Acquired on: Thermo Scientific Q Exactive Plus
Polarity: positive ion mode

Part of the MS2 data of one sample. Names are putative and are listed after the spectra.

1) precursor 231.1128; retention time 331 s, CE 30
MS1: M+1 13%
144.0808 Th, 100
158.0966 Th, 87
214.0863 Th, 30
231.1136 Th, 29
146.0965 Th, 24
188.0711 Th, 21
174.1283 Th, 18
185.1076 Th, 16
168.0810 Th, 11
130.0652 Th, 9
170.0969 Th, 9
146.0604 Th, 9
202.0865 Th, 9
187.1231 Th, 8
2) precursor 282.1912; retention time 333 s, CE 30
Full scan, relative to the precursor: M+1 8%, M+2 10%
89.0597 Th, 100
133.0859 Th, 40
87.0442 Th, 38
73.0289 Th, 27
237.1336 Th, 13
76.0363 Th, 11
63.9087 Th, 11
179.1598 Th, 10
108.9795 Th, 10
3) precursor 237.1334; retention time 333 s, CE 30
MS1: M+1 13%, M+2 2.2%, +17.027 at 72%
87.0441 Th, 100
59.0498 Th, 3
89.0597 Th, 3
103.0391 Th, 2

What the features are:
1 (231.1128): Level 3: C13H14N2O2 | [M+H]+ | Tetrahydroharman-3-carboxylic acid or isomer | CC1NC(C(=O)O)Cc2c1[nH]c1ccccc21.
Annotated peaks: 130.0652 = C9H8N+ | 144.0808 = C10H10N+ | 146.0604 = C9H8NO+ | 158.0966 = C11H12N+ | 168.0810 = C12H10N+ | 170.0969 = C12H12N+ | 185.1076 = C12H13N2+ | 187.1231 = C12H15N2+ | 188.0711 = C11H10NO2+ | 214.0863 = C13H12NO2+ | 231.1136 = C13H15N2O2+ precursor
2 (282.1912): Ion formula C12H28NO6+; adduct and structure open. Estimated probability 0.99.
Annotated peaks: 73.0289 = C3H5O2+ | 87.0442 = C4H7O2+ | 89.0597 = C4H9O2+ | 237.1336 = C10H21O6+
3 (237.1334): C10H21O6+; most likely C10H20O6 as [M+H]+. No structure assigned. Estimated probability 1.00.
Annotated peaks: 87.0441 = C4H7O2+
